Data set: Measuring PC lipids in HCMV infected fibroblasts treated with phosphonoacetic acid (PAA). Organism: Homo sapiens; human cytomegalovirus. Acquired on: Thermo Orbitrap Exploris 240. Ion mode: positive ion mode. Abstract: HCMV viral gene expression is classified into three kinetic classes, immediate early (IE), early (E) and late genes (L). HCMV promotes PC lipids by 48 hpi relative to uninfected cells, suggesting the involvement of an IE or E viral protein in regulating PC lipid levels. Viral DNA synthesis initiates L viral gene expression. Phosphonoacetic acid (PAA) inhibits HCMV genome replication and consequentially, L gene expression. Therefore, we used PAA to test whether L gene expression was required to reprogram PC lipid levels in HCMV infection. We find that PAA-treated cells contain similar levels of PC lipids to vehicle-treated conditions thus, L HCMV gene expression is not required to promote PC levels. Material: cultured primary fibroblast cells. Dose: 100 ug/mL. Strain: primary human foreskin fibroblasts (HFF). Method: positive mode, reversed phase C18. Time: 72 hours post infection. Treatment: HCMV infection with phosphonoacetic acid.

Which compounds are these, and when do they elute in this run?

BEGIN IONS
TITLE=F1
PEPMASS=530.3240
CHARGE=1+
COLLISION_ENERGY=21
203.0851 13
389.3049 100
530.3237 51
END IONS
[M+H]+ of LPE 22:4, C27H48NO7P (rule-based lipid annotation). Double-bond position and branching are not determined. tR 4.7 min.
Peak assignments: 530.3237 C27H49NO7P+ precursor; 389.3049 C25H41O3+ loss of C2H8NO4P; 203.0851 C16H11+

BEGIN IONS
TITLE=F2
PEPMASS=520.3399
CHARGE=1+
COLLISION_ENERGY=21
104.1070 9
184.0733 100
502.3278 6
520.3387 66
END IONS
Level 3: LPC 18:2 | C26H50NO7P | [M+H]+. tR 4.3 min.
Peak assignments: 520.3387 C26H51NO7P+ precursor; 502.3278 C26H49NO6P+ loss of H2O; 184.0733 C5H15NO4P+; 104.1070 C5H14NO+

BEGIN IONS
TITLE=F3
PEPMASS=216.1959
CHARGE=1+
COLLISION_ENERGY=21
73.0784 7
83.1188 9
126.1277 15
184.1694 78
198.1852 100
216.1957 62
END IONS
C12H26NO2+; most likely C12H25NO2 as [M+H]+. No structure assigned. tR 5.2 min.
Peak assignments: 216.1957 C12H26NO2+ precursor; 198.1852 C12H24NO+ loss of H2O; 184.1694 C11H22NO+ loss of CH4O; 126.1277 C8H16N+ loss of C4H10O2

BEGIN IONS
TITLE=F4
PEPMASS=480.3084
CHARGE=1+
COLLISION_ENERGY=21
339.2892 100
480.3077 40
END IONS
Level 3: LPE 18:1 | C23H46NO7P | [M+H]+. tR 4.7 min.
Peak assignments: 480.3077 C23H47NO7P+ precursor; 339.2892 C21H39O3+ loss of C2H8NO4P

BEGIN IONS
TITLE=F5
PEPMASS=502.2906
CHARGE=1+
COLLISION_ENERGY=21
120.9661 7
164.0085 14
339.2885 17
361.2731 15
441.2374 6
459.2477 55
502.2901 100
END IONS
Tentative: LPE 18:1 (C23H46NO7P, [M+Na]+). tR 4.7 min.
Peak assignments: 502.2901 C23H46NNaO7P+ precursor; 459.2477 C21H41NaO7P+ loss of C2H5N; 441.2374 C21H39NaO6P+ loss of C2H7NO; 339.2885 C21H39O3+ loss of C2H7NNaO4P; 164.0085 C2H8NNaO4P+

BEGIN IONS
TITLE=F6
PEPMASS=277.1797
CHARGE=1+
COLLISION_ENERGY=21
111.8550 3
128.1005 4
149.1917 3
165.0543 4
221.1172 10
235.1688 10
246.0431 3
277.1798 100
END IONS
Composition C17H25O3+; not identified further. tR 4.5 min.
Ranked candidates for C17H24O3 [M+H]+: CCCCC(=O)c1c(O)cc(O)c(CC=C(C)C)c1C: 0.12; COc1cc(CC=C(C)C)c(O)c2c1CCC(C)(C)O2: 0.04; COc1c2c(cc3c1OC(C)(C)CC3)OC(C)(C)CC2: 0.04; other: 0.80
Peak assignments: 277.1798 C17H25O3+ precursor; 235.1688 C15H23O2+ loss of C2H2O; 221.1172 C13H17O3+ loss of C4H8; 165.0543 C9H9O3+ loss of C8H16

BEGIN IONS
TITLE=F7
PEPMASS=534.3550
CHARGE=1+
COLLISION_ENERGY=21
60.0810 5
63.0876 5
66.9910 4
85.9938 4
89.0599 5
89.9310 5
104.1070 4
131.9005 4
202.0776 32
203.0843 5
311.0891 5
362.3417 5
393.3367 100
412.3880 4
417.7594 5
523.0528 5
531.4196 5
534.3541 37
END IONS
Fragments are those of a lysophosphatidylethanolamine. Mass fits LPE 22:2, C27H52NO7P, as [M+H]+. tR 5.3 min.
Peak assignments: 534.3541 C27H53NO7P+ precursor; 393.3367 C25H45O3+ loss of C2H8NO4P; 362.3417 C24H44NO+ loss of C3H9O6P

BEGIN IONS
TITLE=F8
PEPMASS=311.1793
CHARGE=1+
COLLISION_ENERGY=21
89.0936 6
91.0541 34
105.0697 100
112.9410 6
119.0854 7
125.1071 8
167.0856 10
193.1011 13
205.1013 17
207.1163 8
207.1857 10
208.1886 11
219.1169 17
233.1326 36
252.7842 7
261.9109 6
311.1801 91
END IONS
Formula only (level 4): ion C24H23+; adduct uncertain. tR 5.4 min.
Peak assignments: 311.1801 C24H23+ precursor; 233.1326 C18H17+ loss of C6H6; 219.1169 C17H15+ loss of C7H8; 207.1163 C16H15+ loss of C8H8; 205.1013 C16H13+ loss of C8H10; 193.1011 C15H13+ loss of C9H10; 167.0856 C13H11+ loss of C11H12; 119.0854 C9H11+ loss of C15H12; 105.0697 C8H9+; 91.0541 C7H7+

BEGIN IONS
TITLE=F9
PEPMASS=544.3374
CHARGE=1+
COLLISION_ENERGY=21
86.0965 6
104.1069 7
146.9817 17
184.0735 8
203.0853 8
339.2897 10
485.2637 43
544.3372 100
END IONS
C26H52NNaO7P+; most likely C26H52NO7P as [M+Na]+. No structure assigned. tR 4.7 min.
Peak assignments: 544.3372 C26H52NNaO7P+ precursor; 485.2637 C23H43NaO7P+ loss of C3H9N; 339.2897 C21H39O3+; 203.0853 C16H11+; 146.9817 C2H5NaO4P+; 104.1069 C5H14NO+; 86.0965 C5H12N+

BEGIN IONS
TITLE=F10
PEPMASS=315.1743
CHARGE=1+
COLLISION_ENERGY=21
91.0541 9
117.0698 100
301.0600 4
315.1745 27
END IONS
Best ion formula, uncertain: C23H23O+. tR 4.5 min.
Peak assignments: 315.1745 C23H23O+ precursor; 117.0698 C9H9+ loss of C14H14O; 91.0541 C7H7+

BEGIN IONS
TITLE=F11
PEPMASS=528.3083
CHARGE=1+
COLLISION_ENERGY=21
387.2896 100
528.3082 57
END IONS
lysophosphatidylethanolamine; LPE 22:5; C27H46NO7P; [M+H]+. tR 4.5 min.
Peak assignments: 528.3082 C27H47NO7P+ precursor; 387.2896 C25H39O3+ loss of C2H8NO4P

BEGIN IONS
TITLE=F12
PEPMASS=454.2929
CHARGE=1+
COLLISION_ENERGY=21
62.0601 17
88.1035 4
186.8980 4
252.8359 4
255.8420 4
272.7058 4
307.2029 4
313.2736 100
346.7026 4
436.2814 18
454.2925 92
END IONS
Level 3: LPE 16:0 | C21H44NO7P | [M+H]+. tR 4.6 min.
Peak assignments: 454.2925 C21H45NO7P+ precursor; 436.2814 C21H43NO6P+ loss of H2O; 313.2736 C19H37O3+ loss of C2H8NO4P; 307.2029 C15H32O4P+ loss of C6H13NO3; 62.0601 C2H8NO+

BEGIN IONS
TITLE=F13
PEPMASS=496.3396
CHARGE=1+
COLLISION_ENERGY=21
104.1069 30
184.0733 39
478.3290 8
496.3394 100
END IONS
Level 3: LPC 16:0 | C24H50NO7P | [M+H]+. tR 4.7 min.
Peak assignments: 496.3394 C24H51NO7P+ precursor; 478.3290 C24H49NO6P+ loss of H2O; 184.0733 C5H15NO4P+; 104.1069 C5H14NO+

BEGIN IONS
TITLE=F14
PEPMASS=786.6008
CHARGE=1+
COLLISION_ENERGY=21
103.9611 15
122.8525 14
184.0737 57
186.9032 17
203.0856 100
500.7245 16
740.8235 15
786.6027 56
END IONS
Fragments are those of a phosphatidylcholine. Mass fits PC 36:2, C44H84NO8P, as [M+H]+. tR 4.3 min.
Peak assignments: 786.6027 C44H85NO8P+ precursor; 203.0856 C16H11+; 184.0737 C5H15NO4P+

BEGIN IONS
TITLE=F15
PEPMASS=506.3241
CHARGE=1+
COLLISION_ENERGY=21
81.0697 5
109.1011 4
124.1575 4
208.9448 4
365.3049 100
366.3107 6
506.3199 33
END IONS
[M+H]+ of LPE 20:2, C25H48NO7P (rule-based lipid annotation). tR 4.8 min.
Peak assignments: 506.3199 C25H49NO7P+ precursor; 365.3049 C23H41O3+ loss of C2H8NO4P; 109.1011 C8H13+; 81.0697 C6H9+

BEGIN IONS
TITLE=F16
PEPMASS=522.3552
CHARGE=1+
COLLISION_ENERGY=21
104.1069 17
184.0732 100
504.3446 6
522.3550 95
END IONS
Composition C26H53NO7P+; not identified further. tR 4.7 min.
Peak assignments: 522.3550 C26H53NO7P+ precursor; 504.3446 C26H51NO6P+ loss of H2O; 184.0732 C5H15NO4P+; 104.1069 C5H14NO+

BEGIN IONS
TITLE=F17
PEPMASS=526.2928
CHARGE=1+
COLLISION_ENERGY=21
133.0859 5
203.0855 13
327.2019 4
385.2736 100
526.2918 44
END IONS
LPE 22:6, C27H44NO7P, [M+H]+; lysophosphatidylethanolamine by its class-specific fragments. tR 4.2 min.
Peak assignments: 526.2918 C27H45NO7P+ precursor; 385.2736 C25H37O3+ loss of C2H8NO4P; 203.0855 C16H11+

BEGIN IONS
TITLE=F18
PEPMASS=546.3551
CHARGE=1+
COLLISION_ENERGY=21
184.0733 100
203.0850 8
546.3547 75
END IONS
Level 3: LPC 20:3 | C28H52NO7P | [M+H]+. tR 4.5 min.
Peak assignments: 546.3547 C28H53NO7P+ precursor; 203.0850 C16H11+; 184.0733 C5H15NO4P+

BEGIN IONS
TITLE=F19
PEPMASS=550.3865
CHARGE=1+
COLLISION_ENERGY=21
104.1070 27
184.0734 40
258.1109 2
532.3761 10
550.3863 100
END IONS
LPC 20:1, C28H56NO7P, [M+H]+; lysophosphatidylcholine by its class-specific fragments. tR 5.3 min.
Peak assignments: 550.3863 C28H57NO7P+ precursor; 532.3761 C28H55NO6P+ loss of H2O; 258.1109 C8H21NO6P+; 184.0734 C5H15NO4P+; 104.1070 C5H14NO+

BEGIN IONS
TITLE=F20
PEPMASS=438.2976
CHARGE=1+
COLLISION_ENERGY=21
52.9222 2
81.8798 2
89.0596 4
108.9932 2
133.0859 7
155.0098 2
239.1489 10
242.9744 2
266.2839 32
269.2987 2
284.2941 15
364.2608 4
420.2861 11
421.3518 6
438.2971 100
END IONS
Lipid LPE O-16:1 (C21H44NO6P, [M+H]+); chains and positions are not fixed. tR 4.9 min.
Peak assignments: 438.2971 C21H45NO6P+ precursor; 420.2861 C21H43NO5P+ loss of H2O; 364.2608 C18H39NO4P+ loss of C3H6O2; 284.2941 C18H38NO+ loss of C3H7O5P; 266.2839 C18H36N+ loss of C3H9O6P; 155.0098 C3H8O5P+

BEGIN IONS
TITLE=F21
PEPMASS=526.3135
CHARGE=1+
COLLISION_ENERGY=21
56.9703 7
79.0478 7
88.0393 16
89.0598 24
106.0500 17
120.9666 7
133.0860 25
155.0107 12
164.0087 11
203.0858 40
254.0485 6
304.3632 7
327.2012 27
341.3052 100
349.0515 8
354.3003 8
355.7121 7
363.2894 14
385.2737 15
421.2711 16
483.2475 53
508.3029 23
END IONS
Lipid LPS 18:0 (C24H48NO9P, [M+H]+); chains and positions are not fixed. tR 4.7 min.
Peak assignments: 508.3029 C24H47NO8P+ loss of H2O; 421.2711 C21H42O6P+ loss of C3H7NO3; 363.2894 C23H39O3+ loss of CH10NO6P; 354.3003 C21H40NO3+ loss of C3H9O6P; 341.3052 C21H41O3+ loss of C3H8NO6P; 203.0858 C16H11+; 155.0107 C3H8O5P+; 133.0860 C6H13O3+; 106.0500 C3H8NO3+; 89.0598 C4H9O2+; 88.0393 C3H6NO2+

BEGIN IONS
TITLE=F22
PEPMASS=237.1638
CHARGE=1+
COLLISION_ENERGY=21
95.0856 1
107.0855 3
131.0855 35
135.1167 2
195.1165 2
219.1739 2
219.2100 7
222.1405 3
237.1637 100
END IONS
Composition C18H21+; not identified further. tR 4.9 min.
Ranked candidates: 1,1-bis(3,5-dimethylphenyl)ethanol, Cc1cc(C)cc(C(C)(O)c2cc(C)cc(C)c2)c1 as [M+H-H2O]+: 0.08; 4-[1-(3,4-dimethylphenyl)ethenyl]-1,2-dimethylbenzene, C=C(c1ccc(C)c(C)c1)c1ccc(C)c(C)c1 as [M+H]+: 0.05; 1-[1-(3,5-dimethylphenyl)ethenyl]-3,5-dimethylbenzene, C=C(c1cc(C)cc(C)c1)c1cc(C)cc(C)c1 as [M+H]+: 0.04; 1,1-bis(2,5-dimethylphenyl)ethanol, Cc1ccc(C)c(C(C)(O)c2cc(C)ccc2C)c1 as [M+H-H2O]+: 0.03; other: 0.80
Peak assignments: 237.1637 C18H21+ precursor; 195.1165 C15H15+ loss of C3H6; 135.1167 C10H15+ loss of C8H6; 131.0855 C10H11+ loss of C8H10; 107.0855 C8H11+ loss of C10H10; 95.0856 C7H11+ loss of C11H10

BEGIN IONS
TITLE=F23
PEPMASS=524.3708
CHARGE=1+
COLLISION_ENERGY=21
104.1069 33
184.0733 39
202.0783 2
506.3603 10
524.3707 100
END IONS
lysophosphatidylcholine; LPC 18:0; C26H54NO7P; [M+H]+. tR 5.3 min.
Peak assignments: 524.3707 C26H55NO7P+ precursor; 506.3603 C26H53NO6P+ loss of H2O; 184.0733 C5H15NO4P+; 104.1069 C5H14NO+

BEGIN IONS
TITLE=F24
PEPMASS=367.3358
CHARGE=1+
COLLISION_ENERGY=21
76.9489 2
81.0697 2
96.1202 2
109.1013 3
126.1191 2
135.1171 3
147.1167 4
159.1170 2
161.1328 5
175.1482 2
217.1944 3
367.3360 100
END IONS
Composition C27H43+; not identified further. Likely class: Steroids and steroid derivatives. tR 4.9 min.
Peak assignments: 367.3360 C27H43+ precursor; 217.1944 C16H25+ loss of C11H18; 175.1482 C13H19+ loss of C14H24; 161.1328 C12H17+; 159.1170 C12H15+; 147.1167 C11H15+; 135.1171 C10H15+; 109.1013 C8H13+; 81.0697 C6H9+

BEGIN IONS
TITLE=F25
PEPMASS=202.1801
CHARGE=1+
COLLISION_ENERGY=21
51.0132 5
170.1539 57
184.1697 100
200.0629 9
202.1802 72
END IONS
C11H24NO2+; most likely C11H23NO2 as [M+H]+. No structure assigned. tR 5.2 min.
Ranked candidates for C11H23NO2 [M+H]+: 11-aminoundecanoicacid, NCCCCCCCCCCC(=O)O: 0.11; other: 0.89
Peak assignments: 202.1802 C11H24NO2+ precursor; 184.1697 C11H22NO+ loss of H2O; 170.1539 C10H20NO+ loss of CH4O
